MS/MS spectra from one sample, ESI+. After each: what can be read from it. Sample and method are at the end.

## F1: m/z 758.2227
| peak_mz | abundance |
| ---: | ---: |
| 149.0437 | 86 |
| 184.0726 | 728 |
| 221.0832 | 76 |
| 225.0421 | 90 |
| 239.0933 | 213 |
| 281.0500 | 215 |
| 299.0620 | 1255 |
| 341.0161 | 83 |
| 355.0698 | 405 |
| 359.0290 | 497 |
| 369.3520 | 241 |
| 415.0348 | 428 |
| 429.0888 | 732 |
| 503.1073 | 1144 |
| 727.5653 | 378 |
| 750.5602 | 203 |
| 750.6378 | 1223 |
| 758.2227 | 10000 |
No confident match or formula. RT = 8.6 min

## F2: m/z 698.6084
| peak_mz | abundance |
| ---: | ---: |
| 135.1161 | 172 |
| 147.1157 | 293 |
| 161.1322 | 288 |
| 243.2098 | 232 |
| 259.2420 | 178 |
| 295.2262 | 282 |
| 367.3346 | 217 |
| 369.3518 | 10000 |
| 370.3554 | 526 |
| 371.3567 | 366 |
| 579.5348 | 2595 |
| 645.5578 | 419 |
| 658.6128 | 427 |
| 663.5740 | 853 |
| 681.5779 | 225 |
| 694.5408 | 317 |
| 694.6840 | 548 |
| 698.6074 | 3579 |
Peaks explained: 579.5348 C37H71O4+, 369.3518 C27H45+. Ion C45H80NO4+, likely [M+NH4]+ of C45H76O4; structure open. RT = 8.8 min

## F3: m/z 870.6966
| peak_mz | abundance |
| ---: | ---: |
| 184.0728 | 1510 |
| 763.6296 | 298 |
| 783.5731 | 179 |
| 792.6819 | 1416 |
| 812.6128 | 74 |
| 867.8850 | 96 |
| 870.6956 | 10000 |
Peaks explained: 812.6128 C46H87NO8P+, 184.0728 C5H15NO4P+. Fragments are those of a phosphatidylcholine. Mass fits PC 42:2, C50H96NO8P, as [M+H]+. RT = 8.8 min

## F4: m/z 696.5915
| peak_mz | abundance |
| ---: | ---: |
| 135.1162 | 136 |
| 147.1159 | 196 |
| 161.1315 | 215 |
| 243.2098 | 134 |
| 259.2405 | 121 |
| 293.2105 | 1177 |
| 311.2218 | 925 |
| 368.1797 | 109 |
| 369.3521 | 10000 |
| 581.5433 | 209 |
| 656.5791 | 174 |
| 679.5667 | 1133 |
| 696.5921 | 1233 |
Fragment formulas: 679.5667 C45H75O4+, 369.3521 C27H45+, 293.2105 C18H29O3+. Ion C45H78NO4+, likely [M+NH4]+ of C45H74O4; structure open. Class: Steroids and steroid derivatives. RT = 8.9 min

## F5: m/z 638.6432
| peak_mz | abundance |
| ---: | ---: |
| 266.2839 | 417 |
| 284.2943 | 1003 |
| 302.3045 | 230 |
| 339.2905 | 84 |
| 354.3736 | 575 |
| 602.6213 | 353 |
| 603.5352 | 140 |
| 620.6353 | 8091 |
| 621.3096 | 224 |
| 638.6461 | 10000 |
Fragment formulas: 620.6353 C41H82NO2+, 354.3736 C23H48NO+, 284.2943 C18H38NO+, 266.2839 C18H36N+. The ion is C41H84NO3+. RT = 8.9 min

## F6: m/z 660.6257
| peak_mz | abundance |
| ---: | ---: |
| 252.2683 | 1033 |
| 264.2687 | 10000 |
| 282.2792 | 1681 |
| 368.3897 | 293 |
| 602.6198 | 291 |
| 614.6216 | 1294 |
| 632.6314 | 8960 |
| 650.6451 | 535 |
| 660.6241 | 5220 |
Main product ions: 632.6314 C42H82NO2+, 614.6216 C42H80NO+, 282.2792 C18H36NO+, 264.2687 C18H34N+, 252.2683 C17H34N+. [M+H]+ of Cer 18:1;O2/25:2, C43H81NO3 (rule-based lipid annotation). RT = 9.0 min

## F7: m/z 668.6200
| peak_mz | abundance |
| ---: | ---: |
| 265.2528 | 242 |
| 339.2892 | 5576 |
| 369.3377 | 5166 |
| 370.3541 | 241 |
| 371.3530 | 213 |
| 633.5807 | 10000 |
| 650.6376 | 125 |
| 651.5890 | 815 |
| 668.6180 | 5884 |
Fragments: 651.5890 C41H79O5+, 633.5807 C41H77O4+, 369.3377 C23H45O3+, 339.2892 C21H39O3+. Lipid: DG 18:1_20:0 (C41H78O5, [M+NH4]+). Chain lengths come from the fragments; sn-positions and double-bond positions are open. RT = 9.0 min

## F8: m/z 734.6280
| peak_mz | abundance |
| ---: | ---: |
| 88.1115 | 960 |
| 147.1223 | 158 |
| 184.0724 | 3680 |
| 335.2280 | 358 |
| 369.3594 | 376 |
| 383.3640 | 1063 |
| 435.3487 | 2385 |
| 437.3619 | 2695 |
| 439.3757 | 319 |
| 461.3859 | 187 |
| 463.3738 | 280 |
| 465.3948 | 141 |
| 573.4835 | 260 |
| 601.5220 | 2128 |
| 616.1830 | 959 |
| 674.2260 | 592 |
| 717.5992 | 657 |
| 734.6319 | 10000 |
Main product ions: 717.5992 C45H81O6+, 437.3619 C27H49O4+, 435.3487 C27H47O4+, 88.1115 C5H14N+. Formula only (level 4): ion C45H84NO6+; adduct uncertain. RT = 9.1 min

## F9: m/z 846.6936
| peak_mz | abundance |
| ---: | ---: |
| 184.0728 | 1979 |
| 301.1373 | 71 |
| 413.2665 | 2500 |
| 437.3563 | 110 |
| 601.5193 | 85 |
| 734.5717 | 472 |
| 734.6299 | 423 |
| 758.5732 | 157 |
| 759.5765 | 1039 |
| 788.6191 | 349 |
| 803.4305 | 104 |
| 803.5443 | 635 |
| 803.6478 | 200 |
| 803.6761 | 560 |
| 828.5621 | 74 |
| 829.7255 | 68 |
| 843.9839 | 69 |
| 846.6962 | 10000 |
Main product ions: 803.6478 C46H92O8P+, 788.6191 C44H87NO8P+, 734.5717 C40H81NO8P+, 184.0728 C5H15NO4P+. [M+H]+ of PC 40:0, C48H96NO8P (rule-based lipid annotation). RT = 9.1 min

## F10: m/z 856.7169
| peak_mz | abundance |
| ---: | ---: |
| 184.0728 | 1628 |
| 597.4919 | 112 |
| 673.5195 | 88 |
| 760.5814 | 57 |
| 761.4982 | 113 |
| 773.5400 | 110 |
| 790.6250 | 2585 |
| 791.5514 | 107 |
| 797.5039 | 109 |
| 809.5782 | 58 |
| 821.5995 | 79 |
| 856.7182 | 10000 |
Level 3: PC O-42:2 | C50H98NO7P | [M+H]+. Sum composition; the individual chains are not resolved. RT = 9.1 min

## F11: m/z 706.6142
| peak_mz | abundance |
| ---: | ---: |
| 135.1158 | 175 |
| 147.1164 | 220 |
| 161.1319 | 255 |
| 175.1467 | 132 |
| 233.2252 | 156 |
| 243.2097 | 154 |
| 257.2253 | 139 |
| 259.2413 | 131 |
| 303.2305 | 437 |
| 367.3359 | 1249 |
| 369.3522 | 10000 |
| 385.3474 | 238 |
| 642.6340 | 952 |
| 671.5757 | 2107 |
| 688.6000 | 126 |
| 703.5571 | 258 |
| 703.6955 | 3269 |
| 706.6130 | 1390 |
Fragments: 671.5757 C47H75O2+, 369.3522 C27H45+, 367.3359 C27H43+, 303.2305 C20H31O2+. Lipid CE 20:4;O (C47H76O3, [M+NH4]+); chains and positions are not fixed. RT = 9.3 min

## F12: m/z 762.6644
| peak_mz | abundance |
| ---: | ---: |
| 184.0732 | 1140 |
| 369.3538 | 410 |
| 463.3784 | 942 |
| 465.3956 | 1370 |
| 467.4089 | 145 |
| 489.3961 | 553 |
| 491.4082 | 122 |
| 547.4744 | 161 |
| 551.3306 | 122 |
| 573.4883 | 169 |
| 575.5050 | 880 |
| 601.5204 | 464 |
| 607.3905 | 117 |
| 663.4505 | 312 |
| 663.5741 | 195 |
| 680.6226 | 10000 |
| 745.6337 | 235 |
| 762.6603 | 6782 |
Main product ions: 680.6226 C42H82NO5+, 465.3956 C29H53O4+. The ion is C47H88NO6+. Class: Glycerolipids. RT = 9.4 min

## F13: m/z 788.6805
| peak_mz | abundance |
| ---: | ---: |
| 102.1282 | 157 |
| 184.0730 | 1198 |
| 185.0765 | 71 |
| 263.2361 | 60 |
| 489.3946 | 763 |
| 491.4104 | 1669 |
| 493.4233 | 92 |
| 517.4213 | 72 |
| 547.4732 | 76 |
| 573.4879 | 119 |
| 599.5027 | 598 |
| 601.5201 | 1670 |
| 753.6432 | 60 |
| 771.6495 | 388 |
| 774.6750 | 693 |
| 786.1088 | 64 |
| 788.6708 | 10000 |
Fragment formulas: 601.5201 C39H69O4+, 491.4104 C31H55O4+, 489.3946 C31H53O4+. Level 3: TG 46:4 | C49H86O6 | [M+NH4]+. Sum composition; the individual chains are not resolved. RT = 9.5 min

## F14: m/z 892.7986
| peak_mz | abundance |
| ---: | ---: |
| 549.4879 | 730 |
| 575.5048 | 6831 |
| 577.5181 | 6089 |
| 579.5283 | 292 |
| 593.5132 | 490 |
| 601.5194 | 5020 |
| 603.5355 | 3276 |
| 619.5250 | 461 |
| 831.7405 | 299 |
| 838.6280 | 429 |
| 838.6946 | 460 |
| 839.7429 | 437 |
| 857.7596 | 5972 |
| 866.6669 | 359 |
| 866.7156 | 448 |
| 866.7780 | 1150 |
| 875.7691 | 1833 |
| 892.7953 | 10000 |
Assigned ions: 857.7596 C55H101O6+, 603.5355 C39H71O4+, 577.5181 C37H69O4+, 575.5048 C37H67O4+. Ion C55H106NO7+, likely [M+NH4]+ of C55H102O7; structure open. Class: Glycerolipids. RT = 9.5 min

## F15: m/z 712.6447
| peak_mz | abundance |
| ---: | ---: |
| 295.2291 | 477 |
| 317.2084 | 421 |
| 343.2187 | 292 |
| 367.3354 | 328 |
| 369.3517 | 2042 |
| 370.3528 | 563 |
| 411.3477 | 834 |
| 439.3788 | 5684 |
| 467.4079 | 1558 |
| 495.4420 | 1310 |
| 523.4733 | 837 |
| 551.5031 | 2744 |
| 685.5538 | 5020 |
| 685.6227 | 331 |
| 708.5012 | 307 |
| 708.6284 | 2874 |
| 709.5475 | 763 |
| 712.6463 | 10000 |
Assigned ions: 551.5031 C35H67O4+, 439.3788 C27H51O4+, 369.3517 C27H45+. Level 3: TG 40:0 | C43H82O6 | [M+NH4]+. RT = 9.6 min

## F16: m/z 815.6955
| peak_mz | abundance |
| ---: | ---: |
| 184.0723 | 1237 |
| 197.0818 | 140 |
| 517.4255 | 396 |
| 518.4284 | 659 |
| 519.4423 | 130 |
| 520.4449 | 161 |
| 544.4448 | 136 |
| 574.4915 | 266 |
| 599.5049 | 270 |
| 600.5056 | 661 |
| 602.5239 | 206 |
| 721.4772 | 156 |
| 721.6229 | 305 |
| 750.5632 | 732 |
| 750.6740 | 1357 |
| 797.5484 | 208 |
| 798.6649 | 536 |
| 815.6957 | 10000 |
Main product ions: 750.6740 C43H93NO6P+, 184.0723 C5H15NO4P+. sphingomyelin; SM 42:1;O2; C47H95N2O6P; [M+H]+. RT = 9.6 min

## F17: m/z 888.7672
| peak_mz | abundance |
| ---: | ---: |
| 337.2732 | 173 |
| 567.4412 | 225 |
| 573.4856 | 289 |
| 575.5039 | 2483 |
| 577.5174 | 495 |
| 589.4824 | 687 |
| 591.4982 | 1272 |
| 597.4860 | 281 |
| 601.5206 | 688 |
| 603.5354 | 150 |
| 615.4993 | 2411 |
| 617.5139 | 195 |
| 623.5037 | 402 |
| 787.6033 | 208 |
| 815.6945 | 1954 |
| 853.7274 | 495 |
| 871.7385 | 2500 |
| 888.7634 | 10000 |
Peaks explained: 871.7385 C55H99O7+, 615.4993 C39H67O5+, 601.5206 C39H69O4+, 591.4982 C37H67O5+, 589.4824 C37H65O5+, 575.5039 C37H67O4+. The ion is C55H102NO7+. Class: Glycerolipids. RT = 9.6 min

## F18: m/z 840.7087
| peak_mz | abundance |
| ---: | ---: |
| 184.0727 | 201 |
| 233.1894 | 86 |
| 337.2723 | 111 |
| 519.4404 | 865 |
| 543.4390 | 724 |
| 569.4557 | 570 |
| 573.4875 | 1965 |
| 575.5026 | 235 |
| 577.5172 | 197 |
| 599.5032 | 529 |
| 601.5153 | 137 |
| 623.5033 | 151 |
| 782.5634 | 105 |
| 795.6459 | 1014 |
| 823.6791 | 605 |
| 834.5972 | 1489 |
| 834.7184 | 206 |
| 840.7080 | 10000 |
Level 3: TG 50:6 | C53H90O6 | [M+NH4]+. RT = 9.7 min

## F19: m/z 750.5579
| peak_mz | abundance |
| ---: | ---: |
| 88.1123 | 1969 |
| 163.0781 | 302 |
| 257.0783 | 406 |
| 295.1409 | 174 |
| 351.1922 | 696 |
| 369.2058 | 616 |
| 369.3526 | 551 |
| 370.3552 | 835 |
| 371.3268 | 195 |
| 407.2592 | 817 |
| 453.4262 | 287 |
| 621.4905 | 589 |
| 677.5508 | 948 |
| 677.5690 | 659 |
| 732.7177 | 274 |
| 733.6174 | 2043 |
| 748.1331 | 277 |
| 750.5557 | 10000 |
Unassigned. RT = 9.8 min

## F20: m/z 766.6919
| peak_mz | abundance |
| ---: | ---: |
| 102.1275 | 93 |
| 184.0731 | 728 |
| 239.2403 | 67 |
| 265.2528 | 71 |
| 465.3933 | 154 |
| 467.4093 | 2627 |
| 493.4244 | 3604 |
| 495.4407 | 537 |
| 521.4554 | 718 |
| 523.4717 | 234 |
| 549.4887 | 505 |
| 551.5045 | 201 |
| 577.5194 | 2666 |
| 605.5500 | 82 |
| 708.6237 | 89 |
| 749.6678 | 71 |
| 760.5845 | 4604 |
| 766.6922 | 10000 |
Assigned ions: 577.5194 C37H69O4+, 493.4244 C31H57O4+, 467.4093 C29H55O4+. [M+NH4]+ of TG 44:1, C47H88O6 (rule-based lipid annotation). Only the total of carbons and double bonds is known. RT = 9.9 min

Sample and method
Sample origin: Mus musculus
Preparation in this study: Plasma from 10-month-old offspring analysed by untargeted QTOF LC-MS; pooled plasma, experiment pool and lipid standard runs included.
Time: 10 months
Treatment: maternal Western diet plus BPA
Material: plasma
Study: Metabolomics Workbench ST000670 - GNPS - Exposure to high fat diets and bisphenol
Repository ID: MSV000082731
